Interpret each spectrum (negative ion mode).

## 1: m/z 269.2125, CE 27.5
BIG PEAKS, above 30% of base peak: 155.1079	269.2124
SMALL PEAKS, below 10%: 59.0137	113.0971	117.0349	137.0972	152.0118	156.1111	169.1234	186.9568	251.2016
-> Assigned ions: 251.2016 C16H27O2-, 155.1079 C9H15O2-. Ion formula C16H29O3-; adduct and structure open. Likely class: Fatty Acyls. Confidence 1.00.

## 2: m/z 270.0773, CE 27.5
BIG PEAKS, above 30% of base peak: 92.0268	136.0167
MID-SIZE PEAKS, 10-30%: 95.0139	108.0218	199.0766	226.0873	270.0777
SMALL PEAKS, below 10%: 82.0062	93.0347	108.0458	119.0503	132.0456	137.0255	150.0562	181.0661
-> Fragment formulas: 226.0873 C14H12NO2-, 95.0139 C5H3O2-. Ion C15H12NO4-, likely [M-H]- of C15H13NO4; structure open. Likely class: Benzene and substituted derivatives. Confidence 0.99.

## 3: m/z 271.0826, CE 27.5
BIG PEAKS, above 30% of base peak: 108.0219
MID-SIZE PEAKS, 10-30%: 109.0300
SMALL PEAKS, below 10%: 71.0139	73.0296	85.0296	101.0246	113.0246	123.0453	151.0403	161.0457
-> Assigned ions: 109.0300 C6H5O2-, 71.0139 C3H3O2-. Putatively Arbutin (C12H16O7, [M-H]-): c1cc(O)ccc1OC1OC(CO)C(O)C(O)C1O No standard was run, so an isomer is possible. Belongs to Organic oxygen compounds / Organooxygen compounds.

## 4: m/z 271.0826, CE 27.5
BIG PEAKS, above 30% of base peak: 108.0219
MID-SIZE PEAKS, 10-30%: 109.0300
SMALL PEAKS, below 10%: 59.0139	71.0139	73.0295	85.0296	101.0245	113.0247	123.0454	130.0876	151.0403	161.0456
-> Neutral losses: C6H10O5 (an anhydrohexose) to 109.0300. Level 2: Arbutin | C12H16O7 | [M-H]- | OCC1OC(Oc2ccc(O)cc2)C(O)C(O)C1O A positional isomer or stereoisomer could give the same spectrum. Class: Organic oxygen compounds > Organooxygen compounds.

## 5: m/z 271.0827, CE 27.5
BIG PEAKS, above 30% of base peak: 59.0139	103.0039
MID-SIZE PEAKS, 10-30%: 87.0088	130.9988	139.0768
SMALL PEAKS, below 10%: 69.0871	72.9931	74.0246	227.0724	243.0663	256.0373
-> Peaks explained: 103.0039 C3H3O4-, 87.0088 C3H3O3-, 59.0139 C2H3O2-. Ion C12H15O7-, likely [M-H]- of C12H16O7; structure open. Confidence 0.97.

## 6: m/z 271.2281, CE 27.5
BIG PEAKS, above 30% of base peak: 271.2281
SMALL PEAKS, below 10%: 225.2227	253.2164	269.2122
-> Assigned ions: 253.2164 C16H29O2-, 225.2227 C15H29O-. Ion formula C16H31O3-; adduct and structure open. Likely class: Fatty Acyls. Confidence 1.00.

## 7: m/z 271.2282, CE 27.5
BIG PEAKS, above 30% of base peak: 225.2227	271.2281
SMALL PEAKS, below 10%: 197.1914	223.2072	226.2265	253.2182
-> Fragments: 225.2227 C15H29O-, 223.2072 C15H27O-. Ion formula C16H31O3-; adduct and structure open. Likely class: Fatty Acyls. Confidence 1.00.

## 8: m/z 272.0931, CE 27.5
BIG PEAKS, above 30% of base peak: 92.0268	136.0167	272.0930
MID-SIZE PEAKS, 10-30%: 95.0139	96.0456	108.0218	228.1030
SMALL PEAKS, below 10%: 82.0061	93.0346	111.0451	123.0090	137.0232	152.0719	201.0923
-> Assigned ions: 228.1030 C14H14NO2-, 96.0456 C5H6NO-, 95.0139 C5H3O2-. Ion C15H14NO4-, likely [M-H]- of C15H15NO4; structure open. Likely class: Benzene and substituted derivatives. Confidence 0.99.

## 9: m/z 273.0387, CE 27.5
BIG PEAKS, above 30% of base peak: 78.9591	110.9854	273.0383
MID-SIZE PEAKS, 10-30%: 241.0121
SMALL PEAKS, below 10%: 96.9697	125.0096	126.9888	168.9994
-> Ion formula C7H14O9P-; adduct and structure open. Confidence 1.00.

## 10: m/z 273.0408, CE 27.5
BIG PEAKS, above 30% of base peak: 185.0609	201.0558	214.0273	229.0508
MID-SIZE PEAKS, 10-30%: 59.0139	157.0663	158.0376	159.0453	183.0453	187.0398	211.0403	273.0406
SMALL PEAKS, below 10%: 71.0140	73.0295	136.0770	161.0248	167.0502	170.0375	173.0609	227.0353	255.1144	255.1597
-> Peaks explained: 229.0508 C13H9O4-, 201.0558 C12H9O3-, 185.0609 C12H9O2-, 159.0453 C10H7O2-. Ion formula C14H9O6-; adduct and structure open. Confidence 1.00.

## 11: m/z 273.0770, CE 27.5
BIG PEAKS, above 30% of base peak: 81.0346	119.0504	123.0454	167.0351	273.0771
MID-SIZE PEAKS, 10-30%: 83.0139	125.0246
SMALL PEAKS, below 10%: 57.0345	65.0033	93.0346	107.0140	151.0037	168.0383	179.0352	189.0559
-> Fragment formulas: 167.0351 C8H7O4-, 123.0454 C7H7O2-, 119.0504 C8H7O-, 81.0346 C5H5O-. Neutral formula C15H14O5 ([M-H]-); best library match phloretin, SMILES O=C(CCc1ccc(O)cc1)c1c(O)cc(O)cc1O. (Phenylpropanoids and polyketides / Linear 1,3-diarylpropanoids).

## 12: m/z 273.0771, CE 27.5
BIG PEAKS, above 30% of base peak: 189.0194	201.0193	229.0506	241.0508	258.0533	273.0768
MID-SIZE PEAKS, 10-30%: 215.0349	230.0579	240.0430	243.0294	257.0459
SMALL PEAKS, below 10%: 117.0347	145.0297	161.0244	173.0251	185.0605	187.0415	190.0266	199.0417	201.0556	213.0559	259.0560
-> Assigned ions: 257.0459 C14H9O5-, 243.0294 C13H7O5-, 241.0508 C14H9O4-, 229.0506 C13H9O4-, 215.0349 C12H7O4-, 117.0347 C8H5O-. Ion C15H13O5-, likely [M-H]- of C15H14O5; structure open. Likely class: Coumarins and derivatives. Confidence 0.99.

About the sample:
Organism listed for the study: Clematis chinensis
Mass spectrometer: Q Exactive
Title: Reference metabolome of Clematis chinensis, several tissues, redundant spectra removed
